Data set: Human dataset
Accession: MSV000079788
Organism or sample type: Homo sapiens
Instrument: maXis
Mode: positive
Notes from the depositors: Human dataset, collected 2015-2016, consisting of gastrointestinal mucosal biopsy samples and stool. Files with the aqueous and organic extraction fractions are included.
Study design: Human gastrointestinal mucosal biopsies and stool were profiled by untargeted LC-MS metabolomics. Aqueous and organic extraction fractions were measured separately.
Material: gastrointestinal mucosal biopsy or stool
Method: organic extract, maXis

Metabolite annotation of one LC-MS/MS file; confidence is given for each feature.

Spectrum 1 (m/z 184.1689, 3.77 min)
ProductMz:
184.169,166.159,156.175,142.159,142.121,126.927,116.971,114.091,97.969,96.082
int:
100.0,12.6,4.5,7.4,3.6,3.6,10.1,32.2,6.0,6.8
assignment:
C11H22NO+ precursor,C11H20N+ loss of H2O,C10H22N+ loss of CO,C9H20N+ loss of C2H2O,C8H16NO+ loss of C3H6,-,-,C6H12NO+ loss of C5H10,-,-
Identity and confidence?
Ion formula C11H22NO+; adduct and structure open. Confidence 0.92.

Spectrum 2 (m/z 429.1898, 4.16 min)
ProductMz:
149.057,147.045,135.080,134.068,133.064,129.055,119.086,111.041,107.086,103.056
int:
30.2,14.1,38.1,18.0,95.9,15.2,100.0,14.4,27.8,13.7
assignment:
-,C9H7O2+,C9H11O+,-,C9H9O+,C6H9O3+,C9H11+,-,C8H11+,-
What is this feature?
Ion formula C24H29O7+; adduct and structure open. Confidence 0.93.

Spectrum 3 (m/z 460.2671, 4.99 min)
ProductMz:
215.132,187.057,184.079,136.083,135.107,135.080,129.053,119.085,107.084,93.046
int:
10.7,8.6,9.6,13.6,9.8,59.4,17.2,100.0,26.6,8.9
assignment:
-,-,C5H14NO6+,-,-,C9H11O+,C6H9O3+,C9H11+,C8H11+,-
Best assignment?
Ion formula C26H38NO6+; adduct and structure open. Confidence 0.98.

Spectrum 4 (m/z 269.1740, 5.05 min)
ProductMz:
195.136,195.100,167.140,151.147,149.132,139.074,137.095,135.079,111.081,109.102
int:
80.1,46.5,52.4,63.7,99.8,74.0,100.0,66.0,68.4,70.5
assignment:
C12H19O2+ loss of C3H6O2,C11H15O3+ loss of C4H10O,-,C11H19+ loss of C4H6O4,C11H17+ loss of C4H8O4,C8H11O2+ loss of C7H14O2,C9H13O+ loss of C6H12O3,C9H11O+ loss of C6H14O3,C7H11O+ loss of C8H14O3,C8H13+ loss of C7H12O4
Which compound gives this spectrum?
Ion formula C15H25O4+; adduct and structure open. Confidence 1.00.

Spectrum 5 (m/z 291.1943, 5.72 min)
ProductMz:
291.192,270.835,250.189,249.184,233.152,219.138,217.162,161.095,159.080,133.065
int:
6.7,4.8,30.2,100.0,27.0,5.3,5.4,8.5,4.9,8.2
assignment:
C18H27O3+ precursor,-,-,C16H25O2+ loss of C2H2O,C15H21O2+ loss of C3H6O,C14H19O2+ loss of C4H8O,-,C11H13O+ loss of C7H14O2,C11H11O+ loss of C7H16O2,C9H9O+ loss of C9H18O2
Identity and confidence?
Ion formula C18H27O3+; adduct and structure open. Confidence 1.00.
Chance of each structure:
- COC(=O)CC(O)c1cc(C(C)(C)C)c(O)c(C(C)(C)C)c1 as [M+H-H2O]+, p=8%
- 1-(3,5-ditert-butyl-4-hydroxyphenyl)butane-1,3-dione, CC(=O)CC(=O)c1cc(C(C)(C)C)c(O)c(C(C)(C)C)c1 as [M+H]+, p=5%
- none of these, p=87%

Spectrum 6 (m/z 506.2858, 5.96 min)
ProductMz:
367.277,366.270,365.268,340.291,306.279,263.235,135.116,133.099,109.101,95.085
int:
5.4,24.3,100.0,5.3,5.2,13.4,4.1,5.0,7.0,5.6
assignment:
-,-,C22H37O4+ loss of C2H8NO4P,-,C20H36NO+,C18H31O+,C10H15+,-,C8H13+,C7H11+
Which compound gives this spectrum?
Ion formula C24H45NO8P+; adduct and structure open. Likely class: Glycerophospholipids. Confidence 0.98.

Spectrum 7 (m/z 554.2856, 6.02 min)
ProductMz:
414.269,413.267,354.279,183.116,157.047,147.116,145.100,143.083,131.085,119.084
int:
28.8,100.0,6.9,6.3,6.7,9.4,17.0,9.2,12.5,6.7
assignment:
-,C26H37O4+ loss of C2H8NO4P,-,-,-,C11H15+,C11H13+,-,C10H11+,C9H11+
Annotation?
Level 4: C28H44NO8P | [M+H]+.

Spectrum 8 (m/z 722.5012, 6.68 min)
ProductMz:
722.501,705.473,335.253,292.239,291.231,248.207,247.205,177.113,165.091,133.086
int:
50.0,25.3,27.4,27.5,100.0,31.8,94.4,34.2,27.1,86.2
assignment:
C37H72NO12+ precursor,C37H69O12+ loss of NH3,-,-,C19H31O2+,-,C17H27O+,C8H17O4+,C10H13O2+,C6H13O3+
Identity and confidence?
Ion formula C37H72NO12+; adduct and structure open. Confidence 0.97.

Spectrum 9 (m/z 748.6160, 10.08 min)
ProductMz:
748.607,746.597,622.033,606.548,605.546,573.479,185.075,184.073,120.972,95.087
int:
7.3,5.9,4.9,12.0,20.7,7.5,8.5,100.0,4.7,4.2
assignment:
-,-,-,-,C39H73O4+ loss of C3H14NO3P,-,-,C5H15NO4P+,-,-
Best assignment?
Lipid: PC O-34:0 (C42H86NO7P, [M+H]+).

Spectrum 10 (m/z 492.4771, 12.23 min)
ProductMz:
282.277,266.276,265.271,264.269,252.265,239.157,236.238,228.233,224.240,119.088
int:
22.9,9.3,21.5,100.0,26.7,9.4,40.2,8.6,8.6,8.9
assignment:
C18H36NO+,-,-,C18H34N+,-,-,C16H30N+,C14H30NO+,-,-
Identity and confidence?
ceramide; Cer 32:1;O2; C32H63NO3; [M+H-H2O]+. Sum composition; the individual chains are not resolved.

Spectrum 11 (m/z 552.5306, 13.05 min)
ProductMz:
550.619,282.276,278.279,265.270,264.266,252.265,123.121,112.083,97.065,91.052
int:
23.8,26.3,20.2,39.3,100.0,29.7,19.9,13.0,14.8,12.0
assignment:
-,C18H36NO+,-,-,C18H34N+,C17H34N+,-,-,C6H9O+,-
What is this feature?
Fragments are those of a ceramide. Mass fits Cer 18:1;O2/17:0, C35H69NO3, as [M+H]+. Double-bond positions are not determined.

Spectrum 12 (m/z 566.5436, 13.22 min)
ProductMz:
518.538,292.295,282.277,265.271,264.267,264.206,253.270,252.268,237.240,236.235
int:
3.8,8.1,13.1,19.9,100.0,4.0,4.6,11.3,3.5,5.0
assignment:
-,-,C18H36NO+,-,C18H34N+,-,-,C17H34N+,-,C16H30N+
What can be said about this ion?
C36H72NO3+; most likely C36H71NO3 as [M+H]+. No structure assigned. Likely class: Sphingolipids. Confidence 0.95.
